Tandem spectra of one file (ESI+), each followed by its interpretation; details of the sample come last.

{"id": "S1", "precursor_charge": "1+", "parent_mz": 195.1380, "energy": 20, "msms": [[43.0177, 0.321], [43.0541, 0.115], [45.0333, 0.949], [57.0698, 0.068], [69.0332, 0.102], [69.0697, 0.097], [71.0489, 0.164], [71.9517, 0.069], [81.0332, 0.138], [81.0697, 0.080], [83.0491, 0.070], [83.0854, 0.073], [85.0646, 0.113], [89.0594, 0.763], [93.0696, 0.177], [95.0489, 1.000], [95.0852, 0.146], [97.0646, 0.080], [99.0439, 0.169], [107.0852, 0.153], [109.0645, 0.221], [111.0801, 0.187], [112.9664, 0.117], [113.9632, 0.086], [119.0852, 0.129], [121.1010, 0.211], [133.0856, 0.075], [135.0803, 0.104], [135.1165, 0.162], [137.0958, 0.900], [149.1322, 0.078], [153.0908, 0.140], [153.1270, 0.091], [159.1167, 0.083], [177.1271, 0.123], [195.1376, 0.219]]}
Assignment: Composition C12H19O2+; not identified further. RT 719 s.
Peak formulas, by exact mass: 195.1376: C12H19O2+ (precursor); 177.1271: C12H17O+ (H2O lost); 159.1167: C12H15+ (2 H2O lost); 153.1270: C10H17O+ (C2H2O lost); 153.0908: C9H13O2+ (C3H6 lost); 149.1322: C11H17+ (CH2O2 lost); 137.0958: C9H13O+ (C3H6O lost); 135.1165: C10H15+ (C2H4O2 lost); 135.0803: C9H11O+ (C3H8O lost); 121.1010: C9H13+ (C3H6O2 lost); 119.0852: C9H11+ (C3H8O2 lost); 111.0801: C7H11O+ (C5H8O lost); 109.0645: C7H9O+ (C5H10O lost); 107.0852: C8H11+ (C4H8O2 lost); 99.0439: C5H7O2+ (C7H12 lost); 97.0646: C6H9O+ (C6H10O lost); 95.0852: C7H11+; 95.0489: C6H7O+; 93.0696: C7H9+; 85.0646: C5H9O+; 83.0854: C6H11+; 83.0491: C5H7O+; 81.0697: C6H9+; 81.0332: C5H5O+; 71.0489: C4H7O+; 69.0697: C5H9+; 69.0332: C4H5O+; 57.0698: C4H9+; 45.0333: C2H5O+; 43.0541: C3H7+; 43.0177: C2H3O+

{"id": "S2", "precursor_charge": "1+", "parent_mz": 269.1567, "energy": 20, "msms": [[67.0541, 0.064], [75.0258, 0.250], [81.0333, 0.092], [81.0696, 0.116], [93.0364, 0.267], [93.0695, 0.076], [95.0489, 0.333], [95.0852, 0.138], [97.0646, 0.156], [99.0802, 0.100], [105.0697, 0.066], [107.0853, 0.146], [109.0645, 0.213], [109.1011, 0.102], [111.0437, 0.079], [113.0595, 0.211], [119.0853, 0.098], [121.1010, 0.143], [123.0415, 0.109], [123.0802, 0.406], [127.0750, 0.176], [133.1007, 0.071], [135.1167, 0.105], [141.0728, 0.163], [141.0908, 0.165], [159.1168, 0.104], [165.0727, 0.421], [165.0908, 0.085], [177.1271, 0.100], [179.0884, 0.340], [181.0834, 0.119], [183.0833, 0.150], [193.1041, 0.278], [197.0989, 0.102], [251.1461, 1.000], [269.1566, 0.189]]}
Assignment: Level 4: C15H25O2S+. RT 726 s.
Peak formulas, by exact mass: 269.1566: C15H25O2S+ (precursor); 251.1461: C15H23OS+ (H2O lost); 197.0989: C11H17OS+ (C4H8O lost); 193.1041: C12H17S+ (C3H8O2 lost); 183.0833: C10H15OS+ (C5H10O lost); 179.0884: C11H15S+ (C4H10O2 lost); 177.1271: C12H17O+ (C3H8OS lost); 165.0908: C10H13O2+; 165.0727: C10H13S+; 159.1168: C12H15+; 141.0908: C8H13O2+; 141.0728: C8H13S+; 135.1167: C10H15+; 133.1007: C10H13+; 127.0750: C7H11O2+; 123.0802: C8H11O+; 121.1010: C9H13+; 119.0853: C9H11+; 113.0595: C6H9O2+; 111.0437: C6H7O2+; 109.1011: C8H13+; 109.0645: C7H9O+; 107.0853: C8H11+; 105.0697: C8H9+; 99.0802: C6H11O+; 97.0646: C6H9O+; 95.0852: C7H11+; 95.0489: C6H7O+; 93.0695: C7H9+; 93.0364: C3H9OS+; 81.0696: C6H9+; 81.0333: C5H5O+; 75.0258: C3H7S+; 67.0541: C5H7+

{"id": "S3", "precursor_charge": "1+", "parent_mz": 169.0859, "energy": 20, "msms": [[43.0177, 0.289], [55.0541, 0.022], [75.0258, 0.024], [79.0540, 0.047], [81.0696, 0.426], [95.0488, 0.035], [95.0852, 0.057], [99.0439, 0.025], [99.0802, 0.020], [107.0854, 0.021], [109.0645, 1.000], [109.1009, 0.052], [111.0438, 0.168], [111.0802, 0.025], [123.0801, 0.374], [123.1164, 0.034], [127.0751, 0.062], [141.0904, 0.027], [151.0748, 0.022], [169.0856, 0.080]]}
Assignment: Composition C9H13O3+; not identified further. RT 727 s.
Peak formulas, by exact mass: 169.0856: C9H13O3+ (precursor); 127.0751: C7H11O2+ (C2H2O lost); 123.0801: C8H11O+ (CH2O2 lost); 111.0438: C6H7O2+ (C3H6O lost); 109.0645: C7H9O+ (C2H4O2 lost); 95.0852: C7H11+ (C2H2O3 lost); 81.0696: C6H9+ (C3H4O3 lost); 79.0540: C6H7+ (C3H6O3 lost); 43.0177: C2H3O+

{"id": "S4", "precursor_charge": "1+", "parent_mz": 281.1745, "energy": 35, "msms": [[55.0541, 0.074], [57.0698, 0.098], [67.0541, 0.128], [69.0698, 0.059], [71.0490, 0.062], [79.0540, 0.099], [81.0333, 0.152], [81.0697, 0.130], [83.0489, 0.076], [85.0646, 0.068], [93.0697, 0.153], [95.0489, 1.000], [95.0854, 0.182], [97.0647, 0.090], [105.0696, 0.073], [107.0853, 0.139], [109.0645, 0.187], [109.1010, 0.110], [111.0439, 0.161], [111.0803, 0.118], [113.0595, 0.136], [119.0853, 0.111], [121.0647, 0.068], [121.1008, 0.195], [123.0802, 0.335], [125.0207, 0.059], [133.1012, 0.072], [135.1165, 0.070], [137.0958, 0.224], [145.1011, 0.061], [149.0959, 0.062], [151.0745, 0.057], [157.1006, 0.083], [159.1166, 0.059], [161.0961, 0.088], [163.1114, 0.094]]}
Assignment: Composition C16H25O4+; not identified further. RT 719 s.
Peak formulas, by exact mass: 163.1114: C11H15O+; 161.0961: C11H13O+; 159.1166: C12H15+; 151.0745: C9H11O2+; 149.0959: C10H13O+; 145.1011: C11H13+; 137.0958: C9H13O+; 135.1165: C10H15+; 133.1012: C10H13+; 123.0802: C8H11O+; 121.1008: C9H13+; 121.0647: C8H9O+; 119.0853: C9H11+; 113.0595: C6H9O2+; 111.0803: C7H11O+; 111.0439: C6H7O2+; 109.1010: C8H13+; 109.0645: C7H9O+; 107.0853: C8H11+; 105.0696: C8H9+; 97.0647: C6H9O+; 95.0854: C7H11+; 95.0489: C6H7O+; 93.0697: C7H9+; 85.0646: C5H9O+; 83.0489: C5H7O+; 81.0697: C6H9+; 81.0333: C5H5O+; 79.0540: C6H7+; 71.0490: C4H7O+; 69.0698: C5H9+; 67.0541: C5H7+; 57.0698: C4H9+; 55.0541: C4H7+

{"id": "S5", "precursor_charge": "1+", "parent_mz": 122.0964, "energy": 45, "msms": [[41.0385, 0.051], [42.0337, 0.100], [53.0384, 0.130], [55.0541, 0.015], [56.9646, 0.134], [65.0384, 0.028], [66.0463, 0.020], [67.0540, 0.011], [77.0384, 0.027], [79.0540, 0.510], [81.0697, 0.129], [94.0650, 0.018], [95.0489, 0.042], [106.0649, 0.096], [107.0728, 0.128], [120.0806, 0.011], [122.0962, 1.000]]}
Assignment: C8H12N+; most likely C8H11N as [M+H]+. No structure assigned. RT 722 s.
Possible structures for C8H11N [M+H]+ (probability): 2,4,6-Trimethylpyridine, Cc1cc(C)nc(C)c1 (57%); 2,3,6-trimethylpyridine, Cc1ccc(C)c(C)n1 (5%); none of these (38%)
Peak formulas, by exact mass: 122.0962: C8H12N+ (precursor); 107.0728: C7H9N+•; 106.0649: C7H8N+ (CH4 lost); 81.0697: C6H9+ (C2H3N lost); 79.0540: C6H7+ (C2H5N lost); 77.0384: C6H5+ (C2H7N lost); 65.0384: C5H5+ (C3H7N lost); 53.0384: C4H5+ (C4H7N lost); 42.0337: C2H4N+ (C6H8 lost); 41.0385: C3H5+ (C5H7N lost)

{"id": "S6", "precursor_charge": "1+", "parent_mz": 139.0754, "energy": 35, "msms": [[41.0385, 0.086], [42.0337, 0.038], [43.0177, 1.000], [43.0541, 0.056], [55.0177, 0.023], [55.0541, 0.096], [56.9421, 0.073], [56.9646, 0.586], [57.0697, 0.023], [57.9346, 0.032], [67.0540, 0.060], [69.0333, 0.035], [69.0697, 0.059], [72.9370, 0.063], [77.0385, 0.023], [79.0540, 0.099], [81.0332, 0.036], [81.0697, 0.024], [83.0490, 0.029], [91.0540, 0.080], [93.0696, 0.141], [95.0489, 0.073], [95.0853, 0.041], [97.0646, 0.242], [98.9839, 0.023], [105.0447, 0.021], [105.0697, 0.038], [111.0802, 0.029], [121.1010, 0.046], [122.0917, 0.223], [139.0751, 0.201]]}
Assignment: C8H11O2+; most likely C8H10O2 as [M+H]+. No structure assigned. RT 729 s.
Possible structures for C8H10O2 [M+H]+ (probability): 3-Acetyl-2,5-dimethylfuran, CC(=O)c1cc(C)oc1C (36%); 2-Acetyl-3,5-dimethylfuran, CC(=O)c1oc(C)cc1C (4%); 1-(4-methylfuran-2-yl)propan-2-one, CC(=O)Cc1cc(C)co1 (3%); none of these (57%)
Peak formulas, by exact mass: 139.0751: C8H11O2+ (precursor); 97.0646: C6H9O+ (C2H2O lost); 95.0853: C7H11+ (CO2 lost); 95.0489: C6H7O+ (C2H4O lost); 93.0696: C7H9+ (CH2O2 lost); 91.0540: C7H7+ (CH4O2 lost); 79.0540: C6H7+ (C2H4O2 lost); 69.0697: C5H9+ (C3H2O2 lost); 67.0540: C5H7+ (C3H4O2 lost); 55.0541: C4H7+ (C4H4O2 lost); 43.0541: C3H7+ (C5H4O2 lost); 43.0177: C2H3O+ (C6H8O lost); 41.0385: C3H5+ (C5H6O2 lost)

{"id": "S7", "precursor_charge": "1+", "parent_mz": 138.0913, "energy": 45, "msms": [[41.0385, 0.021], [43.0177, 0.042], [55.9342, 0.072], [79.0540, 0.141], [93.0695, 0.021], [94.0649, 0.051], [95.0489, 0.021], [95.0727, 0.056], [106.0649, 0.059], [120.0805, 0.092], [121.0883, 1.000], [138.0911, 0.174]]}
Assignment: Composition C8H12NO+; not identified further. RT 720 s.
Possible structures (probability): 2,4,6-Trimethylpyridine 1-oxide, Cc1cc(C)[n+]([O-])c(C)c1 as [M+H]+ (17%); 1-hydroxy-2,3,6-trimethylpyridin-1-ium, Cc1ccc(C)[n+](O)c1C as [M]+ (6%); none of these (77%)
Peak formulas, by exact mass: 138.0911: C8H12NO+ (precursor); 121.0883: C8H11N+•; 120.0805: C8H10N+ (H2O lost); 106.0649: C7H8N+ (CH4O lost); 94.0649: C6H8N+ (C2H4O lost); 79.0540: C6H7+ (C2H5NO lost); 43.0177: C2H3O+ (C6H9N lost)

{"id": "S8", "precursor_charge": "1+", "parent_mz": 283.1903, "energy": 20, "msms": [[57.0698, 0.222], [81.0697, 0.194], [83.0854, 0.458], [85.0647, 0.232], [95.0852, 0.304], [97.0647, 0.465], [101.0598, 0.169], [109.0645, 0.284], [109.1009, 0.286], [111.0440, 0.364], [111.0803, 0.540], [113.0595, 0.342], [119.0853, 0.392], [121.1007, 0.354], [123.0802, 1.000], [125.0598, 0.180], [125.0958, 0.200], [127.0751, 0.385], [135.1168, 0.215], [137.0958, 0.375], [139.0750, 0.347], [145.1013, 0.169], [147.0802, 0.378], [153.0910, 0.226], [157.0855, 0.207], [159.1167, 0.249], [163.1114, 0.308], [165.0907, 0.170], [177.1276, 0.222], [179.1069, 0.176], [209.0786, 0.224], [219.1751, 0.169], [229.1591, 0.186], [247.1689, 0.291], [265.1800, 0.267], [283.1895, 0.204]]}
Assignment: C16H27O4+; most likely C16H26O4 as [M+H]+. No structure assigned. RT 718 s.
Peak formulas, by exact mass: 283.1895: C16H27O4+ (precursor); 265.1800: C16H25O3+ (H2O lost); 247.1689: C16H23O2+ (2 H2O lost); 229.1591: C16H21O+ (3 H2O lost); 179.1069: C11H15O2+; 177.1276: C12H17O+; 165.0907: C10H13O2+; 163.1114: C11H15O+; 157.0855: C8H13O3+; 153.0910: C9H13O2+; 147.0802: C10H11O+; 145.1013: C11H13+; 139.0750: C8H11O2+; 137.0958: C9H13O+; 135.1168: C10H15+; 127.0751: C7H11O2+; 125.0958: C8H13O+; 125.0598: C7H9O2+; 123.0802: C8H11O+; 121.1007: C9H13+; 119.0853: C9H11+; 113.0595: C6H9O2+; 111.0803: C7H11O+; 111.0440: C6H7O2+; 109.1009: C8H13+; 109.0645: C7H9O+; 101.0598: C5H9O2+; 97.0647: C6H9O+; 95.0852: C7H11+; 85.0647: C5H9O+; 83.0854: C6H11+; 81.0697: C6H9+; 57.0698: C4H9+

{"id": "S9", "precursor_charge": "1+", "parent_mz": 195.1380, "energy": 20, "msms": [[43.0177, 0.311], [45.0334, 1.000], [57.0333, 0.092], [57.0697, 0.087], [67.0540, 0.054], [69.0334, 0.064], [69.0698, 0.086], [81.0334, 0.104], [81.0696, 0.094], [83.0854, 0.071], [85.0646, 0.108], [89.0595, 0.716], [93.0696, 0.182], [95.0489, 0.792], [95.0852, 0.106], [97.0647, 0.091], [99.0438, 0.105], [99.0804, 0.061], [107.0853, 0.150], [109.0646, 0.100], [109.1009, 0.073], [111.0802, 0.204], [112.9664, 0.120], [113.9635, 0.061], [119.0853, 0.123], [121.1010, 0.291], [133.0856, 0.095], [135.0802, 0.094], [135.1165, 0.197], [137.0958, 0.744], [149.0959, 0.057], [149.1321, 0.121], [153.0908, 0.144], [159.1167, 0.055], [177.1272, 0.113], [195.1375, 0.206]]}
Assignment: Composition C12H19O2+; not identified further. RT 724 s.
Peak formulas, by exact mass: 195.1375: C12H19O2+ (precursor); 177.1272: C12H17O+ (H2O lost); 159.1167: C12H15+ (2 H2O lost); 153.0908: C9H13O2+ (C3H6 lost); 149.1321: C11H17+ (CH2O2 lost); 149.0959: C10H13O+ (C2H6O lost); 137.0958: C9H13O+ (C3H6O lost); 135.1165: C10H15+ (C2H4O2 lost); 135.0802: C9H11O+ (C3H8O lost); 121.1010: C9H13+ (C3H6O2 lost); 119.0853: C9H11+ (C3H8O2 lost); 111.0802: C7H11O+ (C5H8O lost); 109.1009: C8H13+ (C4H6O2 lost); 109.0646: C7H9O+ (C5H10O lost); 107.0853: C8H11+ (C4H8O2 lost); 99.0804: C6H11O+ (C6H8O lost); 99.0438: C5H7O2+ (C7H12 lost); 97.0647: C6H9O+ (C6H10O lost); 95.0852: C7H11+; 95.0489: C6H7O+; 93.0696: C7H9+; 85.0646: C5H9O+; 83.0854: C6H11+; 81.0696: C6H9+; 81.0334: C5H5O+; 69.0698: C5H9+; 69.0334: C4H5O+; 67.0540: C5H7+; 57.0697: C4H9+; 57.0333: C3H5O+; 45.0334: C2H5O+; 43.0177: C2H3O+

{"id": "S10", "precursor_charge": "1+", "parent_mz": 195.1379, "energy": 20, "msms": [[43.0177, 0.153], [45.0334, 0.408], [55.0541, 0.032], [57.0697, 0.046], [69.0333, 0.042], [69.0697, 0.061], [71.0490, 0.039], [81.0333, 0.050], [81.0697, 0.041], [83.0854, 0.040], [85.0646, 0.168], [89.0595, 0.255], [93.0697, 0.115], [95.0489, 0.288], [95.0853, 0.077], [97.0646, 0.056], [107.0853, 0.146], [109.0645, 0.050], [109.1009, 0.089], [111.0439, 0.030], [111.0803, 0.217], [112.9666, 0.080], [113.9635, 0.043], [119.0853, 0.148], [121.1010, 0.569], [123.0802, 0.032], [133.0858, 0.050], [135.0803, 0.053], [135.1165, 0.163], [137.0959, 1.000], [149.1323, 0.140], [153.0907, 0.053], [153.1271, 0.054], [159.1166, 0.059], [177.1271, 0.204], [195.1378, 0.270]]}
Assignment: Composition C12H19O2+; not identified further. RT 729 s.
Peak formulas, by exact mass: 195.1378: C12H19O2+ (precursor); 177.1271: C12H17O+ (H2O lost); 159.1166: C12H15+ (2 H2O lost); 153.1271: C10H17O+ (C2H2O lost); 153.0907: C9H13O2+ (C3H6 lost); 149.1323: C11H17+ (CH2O2 lost); 137.0959: C9H13O+ (C3H6O lost); 135.1165: C10H15+ (C2H4O2 lost); 135.0803: C9H11O+ (C3H8O lost); 121.1010: C9H13+ (C3H6O2 lost); 119.0853: C9H11+ (C3H8O2 lost); 111.0803: C7H11O+ (C5H8O lost); 109.1009: C8H13+ (C4H6O2 lost); 109.0645: C7H9O+ (C5H10O lost); 107.0853: C8H11+ (C4H8O2 lost); 97.0646: C6H9O+ (C6H10O lost); 95.0853: C7H11+; 95.0489: C6H7O+; 93.0697: C7H9+; 85.0646: C5H9O+; 81.0697: C6H9+; 81.0333: C5H5O+; 69.0697: C5H9+; 69.0333: C4H5O+; 57.0697: C4H9+; 45.0334: C2H5O+; 43.0177: C2H3O+

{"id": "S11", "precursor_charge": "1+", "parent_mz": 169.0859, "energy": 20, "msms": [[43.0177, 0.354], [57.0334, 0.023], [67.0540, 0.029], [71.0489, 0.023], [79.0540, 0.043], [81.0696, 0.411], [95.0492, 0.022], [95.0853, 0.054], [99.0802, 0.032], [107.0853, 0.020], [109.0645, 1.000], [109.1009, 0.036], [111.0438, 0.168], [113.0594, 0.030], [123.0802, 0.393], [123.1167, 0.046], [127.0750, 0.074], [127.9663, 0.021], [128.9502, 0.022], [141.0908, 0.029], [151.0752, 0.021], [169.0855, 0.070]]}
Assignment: Composition C9H13O3+; not identified further. RT 722 s.
Peak formulas, by exact mass: 169.0855: C9H13O3+ (precursor); 127.0750: C7H11O2+ (C2H2O lost); 123.0802: C8H11O+ (CH2O2 lost); 111.0438: C6H7O2+ (C3H6O lost); 109.0645: C7H9O+ (C2H4O2 lost); 95.0853: C7H11+ (C2H2O3 lost); 81.0696: C6H9+ (C3H4O3 lost); 79.0540: C6H7+ (C3H6O3 lost); 43.0177: C2H3O+

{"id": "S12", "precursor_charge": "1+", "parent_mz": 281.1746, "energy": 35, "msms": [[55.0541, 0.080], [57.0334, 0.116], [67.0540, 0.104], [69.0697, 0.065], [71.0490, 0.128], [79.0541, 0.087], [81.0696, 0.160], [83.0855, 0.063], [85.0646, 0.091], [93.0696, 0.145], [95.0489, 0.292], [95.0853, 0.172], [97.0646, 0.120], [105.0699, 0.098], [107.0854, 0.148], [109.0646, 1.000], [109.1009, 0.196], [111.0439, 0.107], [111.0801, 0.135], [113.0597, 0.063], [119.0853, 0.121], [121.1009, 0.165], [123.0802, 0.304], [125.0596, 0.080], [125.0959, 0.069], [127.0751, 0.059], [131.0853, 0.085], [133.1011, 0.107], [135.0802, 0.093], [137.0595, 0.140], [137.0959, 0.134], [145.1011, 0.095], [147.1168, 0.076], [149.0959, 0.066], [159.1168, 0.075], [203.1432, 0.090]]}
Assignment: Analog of methyl (2E,4E,8E)-7,13-dihydroxy-4,8,12-trimethyltetradeca-2,4,8-trienoate (COC(=O)C=CC(C)=CCC(O)C(C)=CCCC(C)C(C)O); mass difference -30.0470, -C2H6. (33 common, 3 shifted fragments) Likely C16H24O4, observed as [M+H]+. The formula is firmer than the structure. RT 724 s.
Peak formulas, by exact mass: 159.1168: C12H15+; 147.1168: C11H15+; 145.1011: C11H13+; 137.0595: C8H9O2+; 135.0802: C9H11O+; 133.1011: C10H13+; 131.0853: C10H11+; 127.0751: C7H11O2+; 123.0802: C8H11O+; 121.1009: C9H13+; 119.0853: C9H11+; 113.0597: C6H9O2+; 111.0801: C7H11O+; 109.1009: C8H13+; 109.0646: C7H9O+; 107.0854: C8H11+; 105.0699: C8H9+; 97.0646: C6H9O+; 95.0853: C7H11+; 95.0489: C6H7O+; 93.0696: C7H9+; 85.0646: C5H9O+; 83.0855: C6H11+; 81.0696: C6H9+; 79.0541: C6H7+; 71.0490: C4H7O+; 69.0697: C5H9+; 67.0540: C5H7+; 55.0541: C4H7+

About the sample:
Organism: Homo sapiens
Instrument: Thermo Orbitrap Fusion Lumos Tribrid
Sample metadata: treatment: rapamycin (mTOR inhibitor); material: CAR-T cells; health: leukemia, short-term responder to CD19 CAR T therapy; method: reversed-phase positive mode; outcome: Short term responders
Title: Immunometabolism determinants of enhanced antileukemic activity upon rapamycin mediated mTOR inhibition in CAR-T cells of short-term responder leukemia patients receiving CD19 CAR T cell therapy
